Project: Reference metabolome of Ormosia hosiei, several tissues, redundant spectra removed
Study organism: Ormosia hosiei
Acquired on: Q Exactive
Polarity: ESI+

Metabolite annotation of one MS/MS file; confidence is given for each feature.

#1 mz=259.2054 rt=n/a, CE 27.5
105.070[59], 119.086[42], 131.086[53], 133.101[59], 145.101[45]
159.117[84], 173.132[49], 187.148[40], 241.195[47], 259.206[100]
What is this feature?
Composition C18H27O+; not identified further. Likely class: Fatty Acyls.
Assigned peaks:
  105.070 C8H9+
  119.086 C9H11+
  131.086 C10H11+
  133.101 C10H13+
  145.101 C11H13+
  159.117 C12H15+
  173.132 C13H17+ (loss of C5H10O)
  187.148 C14H19+ (loss of C4H8O)
  241.195 C18H25+ (loss of H2O)
  259.206 C18H27O+ (precursor)

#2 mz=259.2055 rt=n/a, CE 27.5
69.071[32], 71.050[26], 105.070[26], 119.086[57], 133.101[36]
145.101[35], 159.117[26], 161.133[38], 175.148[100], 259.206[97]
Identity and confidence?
Composition C18H27O+; not identified further.
Assigned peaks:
  69.071 C5H9+
  71.050 C4H7O+
  105.070 C8H9+
  119.086 C9H11+
  133.101 C10H13+
  145.101 C11H13+
  159.117 C12H15+
  161.133 C12H17+ (loss of C6H10O)
  175.148 C13H19+ (loss of C5H8O)
  259.206 C18H27O+ (precursor)

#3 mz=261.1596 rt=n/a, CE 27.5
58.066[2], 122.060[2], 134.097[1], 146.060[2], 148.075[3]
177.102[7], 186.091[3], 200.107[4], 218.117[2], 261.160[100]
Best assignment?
Best ion formula, uncertain: C15H21N2O2+.
Assigned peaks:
  58.066 C3H8N+
  122.060 C7H8NO+
  134.097 C9H12N+
  146.060 C9H8NO+
  148.075 C9H10NO+
  177.102 C10H13N2O+ (loss of C5H8O)
  186.091 C12H12NO+ (loss of C3H9NO)
  200.107 C13H14NO+ (loss of C2H7NO)
  218.117 C13H16NO2+ (loss of C2H5N)
  261.160 C15H21N2O2+ (precursor)

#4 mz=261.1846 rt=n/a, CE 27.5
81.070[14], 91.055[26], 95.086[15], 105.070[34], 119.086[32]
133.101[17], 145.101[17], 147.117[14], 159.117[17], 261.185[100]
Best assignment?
Composition C17H25O2+; not identified further.
Assigned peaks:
  81.070 C6H9+
  91.055 C7H7+
  95.086 C7H11+
  105.070 C8H9+
  119.086 C9H11+
  133.101 C10H13+
  145.101 C11H13+
  147.117 C11H15+
  159.117 C12H15+
  261.185 C17H25O2+ (precursor)

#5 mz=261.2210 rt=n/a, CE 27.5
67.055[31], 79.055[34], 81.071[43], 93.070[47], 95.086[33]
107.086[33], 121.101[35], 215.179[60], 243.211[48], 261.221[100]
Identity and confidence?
Composition C18H29O+; not identified further.
Assigned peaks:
  67.055 C5H7+
  79.055 C6H7+
  81.071 C6H9+
  93.070 C7H9+
  95.086 C7H11+
  107.086 C8H11+
  121.101 C9H13+
  215.179 C16H23+ (loss of C2H6O)
  243.211 C18H27+ (loss of H2O)
  261.221 C18H29O+ (precursor)

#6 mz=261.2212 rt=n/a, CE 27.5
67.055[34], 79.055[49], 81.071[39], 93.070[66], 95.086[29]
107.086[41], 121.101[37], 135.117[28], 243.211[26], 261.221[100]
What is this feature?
Composition C18H29O+; not identified further.
Assigned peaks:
  67.055 C5H7+
  79.055 C6H7+
  81.071 C6H9+
  93.070 C7H9+
  95.086 C7H11+
  107.086 C8H11+
  121.101 C9H13+
  135.117 C10H15+
  243.211 C18H27+ (loss of H2O)
  261.221 C18H29O+ (precursor)

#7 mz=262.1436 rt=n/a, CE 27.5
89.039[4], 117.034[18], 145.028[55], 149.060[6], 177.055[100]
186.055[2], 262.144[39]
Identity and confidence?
Composition C15H20NO3+; not identified further. Likely class: Cinnamic acids and derivatives.
Assigned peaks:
  117.034 C8H5O+
  145.028 C9H5O2+
  149.060 C9H9O2+
  177.055 C10H9O3+ (loss of C5H11N)
  262.144 C15H20NO3+ (precursor)

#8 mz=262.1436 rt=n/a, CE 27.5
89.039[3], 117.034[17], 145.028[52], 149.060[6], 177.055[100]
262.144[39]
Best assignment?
Composition C15H20NO3+; not identified further. Likely class: Cinnamic acids and derivatives.
Assigned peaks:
  117.034 C8H5O+
  145.028 C9H5O2+
  149.060 C9H9O2+
  177.055 C10H9O3+ (loss of C5H11N)
  262.144 C15H20NO3+ (precursor)

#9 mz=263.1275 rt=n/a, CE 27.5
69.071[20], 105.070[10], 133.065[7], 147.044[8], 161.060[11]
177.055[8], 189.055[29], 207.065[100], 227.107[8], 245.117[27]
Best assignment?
Composition C15H19O4+; not identified further.
Assigned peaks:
  69.071 C5H9+
  105.070 C8H9+
  133.065 C9H9O+
  147.044 C9H7O2+
  161.060 C10H9O2+
  177.055 C10H9O3+ (loss of C5H10O)
  189.055 C11H9O3+ (loss of C4H10O)
  207.065 C11H11O4+ (loss of C4H8)
  227.107 C15H15O2+ (loss of 2 H2O)
  245.117 C15H17O3+ (loss of H2O)

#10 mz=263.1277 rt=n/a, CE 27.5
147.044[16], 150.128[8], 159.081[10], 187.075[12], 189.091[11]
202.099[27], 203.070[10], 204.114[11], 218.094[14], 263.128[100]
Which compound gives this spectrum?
Composition C15H19O4+; not identified further.
Assigned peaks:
  147.044 C9H7O2+
  159.081 C11H11O+
  187.075 C12H11O2+ (loss of C3H8O2)
  189.091 C12H13O2+ (loss of C3H6O2)
  202.099 C13H14O2+•
  203.070 C12H11O3+ (loss of C3H8O)
  204.114 C13H16O2+•
  218.094 C13H14O3+•
  263.128 C15H19O4+ (precursor)

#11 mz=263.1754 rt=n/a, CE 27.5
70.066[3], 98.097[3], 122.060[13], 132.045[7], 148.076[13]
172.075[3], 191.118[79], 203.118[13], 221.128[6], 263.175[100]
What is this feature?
Composition C15H23N2O2+; not identified further.
Assigned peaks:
  122.060 C7H8NO+
  132.045 C8H6NO+
  148.076 C9H10NO+
  191.118 C11H15N2O+ (loss of C4H8O)
  203.118 C12H15N2O+ (loss of C3H8O)
  221.128 C12H17N2O2+ (loss of C3H6)
  263.175 C15H23N2O2+ (precursor)

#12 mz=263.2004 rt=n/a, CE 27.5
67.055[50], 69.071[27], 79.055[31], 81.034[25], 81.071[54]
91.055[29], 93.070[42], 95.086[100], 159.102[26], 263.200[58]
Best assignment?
Composition C17H27O2+; not identified further. Likely class: Fatty Acyls.
Assigned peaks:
  67.055 C5H7+
  69.071 C5H9+
  79.055 C6H7+
  81.034 C5H5O+
  81.071 C6H9+
  91.055 C7H7+
  93.070 C7H9+
  95.086 C7H11+
  263.200 C17H27O2+ (precursor)

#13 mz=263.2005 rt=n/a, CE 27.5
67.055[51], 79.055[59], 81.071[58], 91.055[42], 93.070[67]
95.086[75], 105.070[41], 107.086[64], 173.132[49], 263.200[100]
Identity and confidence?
Composition C17H27O2+; not identified further. Likely class: Fatty Acyls.
Assigned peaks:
  67.055 C5H7+
  79.055 C6H7+
  81.071 C6H9+
  91.055 C7H7+
  93.070 C7H9+
  95.086 C7H11+
  105.070 C8H9+
  107.086 C8H11+
  173.132 C13H17+ (loss of C4H10O2)
  263.200 C17H27O2+ (precursor)

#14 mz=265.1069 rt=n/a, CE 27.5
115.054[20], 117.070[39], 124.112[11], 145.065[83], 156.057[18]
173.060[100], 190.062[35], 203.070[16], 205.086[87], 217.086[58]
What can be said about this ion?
Composition C14H17O5+; not identified further.
Assigned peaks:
  115.054 C9H7+
  117.070 C9H9+
  145.065 C10H9O+
  156.057 C11H8O+•
  173.060 C11H9O2+ (loss of C3H8O3)
  190.062 C11H10O3+•
  203.070 C12H11O3+ (loss of C2H6O2)
  205.086 C12H13O3+ (loss of C2H4O2)
  217.086 C13H13O3+ (loss of CH4O2)

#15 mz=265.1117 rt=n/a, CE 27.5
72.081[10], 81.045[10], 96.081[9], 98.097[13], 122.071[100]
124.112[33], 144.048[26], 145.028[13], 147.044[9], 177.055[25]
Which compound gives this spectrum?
Composition C12H17N4OS+; not identified further. Likely class: Diazines.
Assigned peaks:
  72.081 C4H10N+
  81.045 C4H5N2+
  96.081 C6H10N+
  98.097 C6H12N+
  122.071 C6H8N3+
  124.112 C8H14N+
  144.048 C6H10NOS+

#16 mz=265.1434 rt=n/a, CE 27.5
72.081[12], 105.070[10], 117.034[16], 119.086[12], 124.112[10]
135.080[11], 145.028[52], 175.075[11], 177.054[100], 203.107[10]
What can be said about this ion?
Composition C15H21O4+; not identified further.
Assigned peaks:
  105.070 C8H9+
  117.034 C8H5O+
  119.086 C9H11+
  135.080 C9H11O+
  145.028 C9H5O2+
  175.075 C11H11O2+ (loss of C4H10O2)
  177.054 C10H9O3+ (loss of C5H12O)
  203.107 C13H15O2+ (loss of C2H6O2)

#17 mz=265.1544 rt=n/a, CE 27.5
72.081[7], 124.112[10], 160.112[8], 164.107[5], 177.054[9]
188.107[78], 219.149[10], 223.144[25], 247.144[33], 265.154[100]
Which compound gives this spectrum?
Composition C14H21N2O3+; not identified further.
Assigned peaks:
  72.081 C4H10N+
  124.112 C8H14N+
  160.112 C11H14N+
  164.107 C10H14NO+
  177.054 C10H9O3+ (loss of C4H12N2)
  188.107 C12H14NO+ (loss of C2H7NO2)
  219.149 C13H19N2O+ (loss of CH2O2)
  223.144 C12H19N2O2+ (loss of C2H2O)
  247.144 C14H19N2O2+ (loss of H2O)
  265.154 C14H21N2O3+ (precursor)

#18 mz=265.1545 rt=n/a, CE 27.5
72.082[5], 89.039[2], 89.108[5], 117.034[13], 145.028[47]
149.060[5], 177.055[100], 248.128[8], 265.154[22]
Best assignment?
Neutral formula C14H20N2O3 ([M+H]+); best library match Feruloylputrescine, SMILES C(CN)CCNC(=O)C=Cc1ccc(O)c(OC)c1. (Cinnamic acids and derivatives).
Assigned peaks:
  72.082 C4H10N+ (*CCCCN)
  89.039 C7H5+
  89.108 C4H13N2+ (*NCCCCN)
  117.034 C8H5O+
  145.028 C9H5O2+
  149.060 C9H9O2+ (*C=Cc1ccc(O)c(OC)c1)
  177.055 C10H9O3+ feruloyl acylium
  248.128 C14H18NO3+ (loss of NH3)
  265.154 C14H21N2O3+ (precursor)

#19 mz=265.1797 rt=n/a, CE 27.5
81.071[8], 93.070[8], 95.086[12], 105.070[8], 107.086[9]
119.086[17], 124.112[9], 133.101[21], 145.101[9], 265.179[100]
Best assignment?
Composition C16H25O3+; not identified further.
Assigned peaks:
  81.071 C6H9+
  93.070 C7H9+
  95.086 C7H11+
  105.070 C8H9+
  107.086 C8H11+
  119.086 C9H11+
  133.101 C10H13+
  145.101 C11H13+
  265.179 C16H25O3+ (precursor)

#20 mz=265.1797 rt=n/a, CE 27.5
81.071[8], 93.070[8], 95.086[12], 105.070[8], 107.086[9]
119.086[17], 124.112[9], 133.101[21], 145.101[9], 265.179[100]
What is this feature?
Composition C16H25O3+; not identified further.
Assigned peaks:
  81.071 C6H9+
  93.070 C7H9+
  95.086 C7H11+
  105.070 C8H9+
  107.086 C8H11+
  119.086 C9H11+
  133.101 C10H13+
  145.101 C11H13+
  265.179 C16H25O3+ (precursor)

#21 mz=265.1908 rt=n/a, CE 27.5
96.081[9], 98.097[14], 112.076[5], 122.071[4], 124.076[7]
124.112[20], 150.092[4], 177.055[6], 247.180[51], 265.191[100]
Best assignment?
Composition C15H25N2O2+; not identified further.
Assigned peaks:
  96.081 C6H10N+
  98.097 C6H12N+
  112.076 C6H10NO+
  124.076 C7H10NO+
  124.112 C8H14N+
  150.092 C9H12NO+
  247.180 C15H23N2O+ (loss of H2O)
  265.191 C15H25N2O2+ (precursor)

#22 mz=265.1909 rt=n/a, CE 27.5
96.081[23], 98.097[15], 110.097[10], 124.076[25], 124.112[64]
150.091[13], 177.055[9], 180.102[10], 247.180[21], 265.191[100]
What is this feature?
Composition C15H25N2O2+; not identified further.
Assigned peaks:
  96.081 C6H10N+
  98.097 C6H12N+
  110.097 C7H12N+
  124.076 C7H10NO+
  124.112 C8H14N+
  150.091 C9H12NO+
  180.102 C10H14NO2+ (loss of C5H11N)
  247.180 C15H23N2O+ (loss of H2O)
  265.191 C15H25N2O2+ (precursor)

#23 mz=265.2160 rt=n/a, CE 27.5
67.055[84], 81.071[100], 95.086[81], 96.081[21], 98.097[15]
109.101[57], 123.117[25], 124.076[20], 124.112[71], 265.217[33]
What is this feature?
Composition C17H29O2+; not identified further. Likely class: Fatty Acyls.
Assigned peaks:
  67.055 C5H7+
  81.071 C6H9+
  95.086 C7H11+
  109.101 C8H13+
  123.117 C9H15+
  265.217 C17H29O2+ (precursor)

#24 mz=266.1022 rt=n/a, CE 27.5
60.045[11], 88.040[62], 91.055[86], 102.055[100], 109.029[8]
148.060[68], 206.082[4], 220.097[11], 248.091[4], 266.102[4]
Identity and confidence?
Likely formula C13H15NO5 ([M+H]+, ion C13H16NO5+). Likely class: Carboxylic acids and derivatives.
Assigned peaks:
  60.045 C2H6NO+
  88.040 C3H6NO2+
  91.055 C7H7+
  102.055 C4H8NO2+
  109.029 C6H5O2+
  148.060 C5H10NO4+
  220.097 C12H14NO3+ (loss of CH2O2)
  266.102 C13H16NO5+ (precursor)

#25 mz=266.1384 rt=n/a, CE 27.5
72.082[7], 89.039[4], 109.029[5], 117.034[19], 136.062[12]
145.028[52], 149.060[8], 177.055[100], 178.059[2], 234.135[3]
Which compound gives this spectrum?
Composition C14H20NO4+; not identified further. Likely class: Cinnamic acids and derivatives.
Assigned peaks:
  72.082 C4H10N+
  109.029 C6H5O2+
  117.034 C8H5O+
  145.028 C9H5O2+
  149.060 C9H9O2+
  177.055 C10H9O3+ (loss of C4H11NO)

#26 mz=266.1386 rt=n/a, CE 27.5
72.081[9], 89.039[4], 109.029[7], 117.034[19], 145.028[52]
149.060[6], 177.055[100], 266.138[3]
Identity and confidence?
Composition C14H20NO4+; not identified further. Likely class: Cinnamic acids and derivatives.
Assigned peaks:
  72.081 C4H10N+
  89.039 C7H5+
  109.029 C6H5O2+
  117.034 C8H5O+
  145.028 C9H5O2+
  149.060 C9H9O2+
  177.055 C10H9O3+ (loss of C4H11NO)
  266.138 C14H20NO4+ (precursor)

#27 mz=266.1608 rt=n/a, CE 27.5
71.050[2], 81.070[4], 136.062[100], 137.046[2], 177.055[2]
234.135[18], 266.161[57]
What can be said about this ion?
Likely formula C12H19N5O2 ([M+H]+, ion C12H20N5O2+). Likely class: Imidazopyrimidines.
Assigned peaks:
  136.062 C5H6N5+
  234.135 C11H16N5O+ (loss of CH4O)
  266.161 C12H20N5O2+ (precursor)

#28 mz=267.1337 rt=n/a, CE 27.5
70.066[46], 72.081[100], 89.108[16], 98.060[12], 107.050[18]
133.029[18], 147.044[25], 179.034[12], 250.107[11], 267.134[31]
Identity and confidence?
Likely formula C13H18N2O4 ([M+H]+, ion C13H19N2O4+).
Assigned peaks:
  70.066 C4H8N+
  72.081 C4H10N+
  89.108 C4H13N2+
  98.060 C5H8NO+
  107.050 C7H7O+
  133.029 C8H5O2+
  147.044 C9H7O2+
  179.034 C9H7O4+ (loss of C4H12N2)
  250.107 C13H16NO4+ (loss of NH3)
  267.134 C13H19N2O4+ (precursor)
Chance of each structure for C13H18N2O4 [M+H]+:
  NCCCCNC(=O)C(O)=Cc1ccc(O)c(O)c1 (in silico): 0.09
  NCCCCNC(=O)C=CC1=CC(=O)C(O)=CC1O (in silico): 0.07
  something else: 0.84

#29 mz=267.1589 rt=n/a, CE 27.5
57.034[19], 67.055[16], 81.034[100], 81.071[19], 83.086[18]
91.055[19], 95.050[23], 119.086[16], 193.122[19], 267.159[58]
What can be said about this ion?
Likely formula C15H22O4 ([M+H]+, ion C15H23O4+).
Assigned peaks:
  57.034 C3H5O+
  67.055 C5H7+
  81.034 C5H5O+
  81.071 C6H9+
  83.086 C6H11+
  91.055 C7H7+
  95.050 C6H7O+
  119.086 C9H11+
  193.122 C12H17O2+ (loss of C3H6O2)
  267.159 C15H23O4+ (precursor)
Chance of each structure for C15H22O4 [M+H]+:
  O=C(CCCCCCCc1ccco1)OCC1CO1 (in silico): 0.14
  something else: 0.86

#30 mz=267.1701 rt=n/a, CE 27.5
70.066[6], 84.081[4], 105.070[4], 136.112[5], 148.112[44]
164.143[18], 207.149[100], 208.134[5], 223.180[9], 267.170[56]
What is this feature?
Composition C14H23N2O3+; not identified further.
Assigned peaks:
  70.066 C4H8N+
  136.112 C9H14N+
  148.112 C10H14N+
  164.143 C11H18N+
  207.149 C12H19N2O+ (loss of C2H4O2)
  208.134 C12H18NO2+ (loss of C2H5NO)
  223.180 C13H23N2O+ (loss of CO2)
  267.170 C14H23N2O3+ (precursor)

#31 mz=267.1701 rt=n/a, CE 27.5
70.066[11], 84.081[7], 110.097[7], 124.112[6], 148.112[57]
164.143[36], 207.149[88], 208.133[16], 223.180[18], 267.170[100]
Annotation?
Composition C14H23N2O3+; not identified further.
Assigned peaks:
  70.066 C4H8N+
  84.081 C5H10N+
  110.097 C7H12N+
  124.112 C8H14N+
  148.112 C10H14N+
  164.143 C11H18N+
  207.149 C12H19N2O+ (loss of C2H4O2)
  208.133 C12H18NO2+ (loss of C2H5NO)
  223.180 C13H23N2O+ (loss of CO2)
  267.170 C14H23N2O3+ (precursor)

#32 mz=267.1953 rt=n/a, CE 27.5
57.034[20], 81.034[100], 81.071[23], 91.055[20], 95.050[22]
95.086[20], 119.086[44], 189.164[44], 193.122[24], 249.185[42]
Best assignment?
Composition C16H27O3+; not identified further.
Assigned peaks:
  57.034 C3H5O+
  81.034 C5H5O+
  81.071 C6H9+
  91.055 C7H7+
  95.050 C6H7O+
  95.086 C7H11+
  119.086 C9H11+
  189.164 C14H21+ (loss of C2H6O3)
  193.122 C12H17O2+ (loss of C4H10O)
  249.185 C16H25O2+ (loss of H2O)

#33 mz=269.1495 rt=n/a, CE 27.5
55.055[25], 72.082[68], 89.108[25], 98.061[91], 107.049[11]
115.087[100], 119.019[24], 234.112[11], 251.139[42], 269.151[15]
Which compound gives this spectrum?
Likely formula C13H20N2O4 ([M+H]+, ion C13H21N2O4+).
Assigned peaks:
  55.055 C4H7+
  72.082 C4H10N+
  89.108 C4H13N2+
  98.061 C5H8NO+
  107.049 C7H7O+
  115.087 C5H11N2O+
  234.112 C13H16NO3+ (loss of H2O + NH3)
  251.139 C13H19N2O3+ (loss of H2O)
  269.151 C13H21N2O4+ (precursor)

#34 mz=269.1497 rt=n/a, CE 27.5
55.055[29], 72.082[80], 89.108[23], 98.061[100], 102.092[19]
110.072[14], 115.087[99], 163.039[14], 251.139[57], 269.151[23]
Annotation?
Likely formula C13H20N2O4 ([M+H]+, ion C13H21N2O4+).
Assigned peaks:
  55.055 C4H7+
  72.082 C4H10N+
  89.108 C4H13N2+
  98.061 C5H8NO+
  102.092 C5H12NO+
  115.087 C5H11N2O+
  251.139 C13H19N2O3+ (loss of H2O)
  269.151 C13H21N2O4+ (precursor)

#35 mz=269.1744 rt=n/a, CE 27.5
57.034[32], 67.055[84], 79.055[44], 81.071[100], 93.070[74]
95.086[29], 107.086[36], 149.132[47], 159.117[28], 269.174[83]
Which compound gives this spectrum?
Composition C15H25O4+; not identified further.
Assigned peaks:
  57.034 C3H5O+
  67.055 C5H7+
  79.055 C6H7+
  81.071 C6H9+
  93.070 C7H9+
  95.086 C7H11+
  107.086 C8H11+
  149.132 C11H17+
  159.117 C12H15+
  269.174 C15H25O4+ (precursor)

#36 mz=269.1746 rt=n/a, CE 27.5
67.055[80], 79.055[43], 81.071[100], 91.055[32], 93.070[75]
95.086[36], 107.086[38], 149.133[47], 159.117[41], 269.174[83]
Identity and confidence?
Composition C15H25O4+; not identified further.
Assigned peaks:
  67.055 C5H7+
  79.055 C6H7+
  81.071 C6H9+
  91.055 C7H7+
  93.070 C7H9+
  95.086 C7H11+
  107.086 C8H11+
  149.133 C11H17+
  159.117 C12H15+
  269.174 C15H25O4+ (precursor)

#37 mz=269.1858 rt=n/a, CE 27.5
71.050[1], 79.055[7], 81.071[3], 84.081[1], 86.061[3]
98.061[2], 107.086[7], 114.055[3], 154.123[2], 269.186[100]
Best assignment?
Likely formula C14H24N2O3 ([M+H]+, ion C14H25N2O3+).
Assigned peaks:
  71.050 C4H7O+
  79.055 C6H7+
  81.071 C6H9+
  84.081 C5H10N+
  86.061 C4H8NO+
  98.061 C5H8NO+
  107.086 C8H11+
  114.055 C5H8NO2+
  154.123 C9H16NO+
  269.186 C14H25N2O3+ (precursor)

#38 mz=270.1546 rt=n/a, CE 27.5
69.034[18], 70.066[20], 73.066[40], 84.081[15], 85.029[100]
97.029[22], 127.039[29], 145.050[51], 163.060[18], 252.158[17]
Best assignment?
Likely formula C10H20O7 ([M+NH4]+, ion C10H24NO7+).
Assigned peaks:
  69.034 C4H5O+
  73.066 C4H9O+
  85.029 C4H5O2+
  97.029 C5H5O2+
  127.039 C6H7O3+
  145.050 C6H9O4+
Chance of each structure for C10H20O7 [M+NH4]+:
  2,3-Butanediol glucoside, CC(O)C(C)OC1OC(CO)C(O)C(O)C1O: 0.08
  2-(3-hydroxybutoxy)-6-(hydroxymethyl)oxane-3,4,5-triol, CC(O)CCOC1OC(CO)C(O)C(O)C1O: 0.05
  something else: 0.87
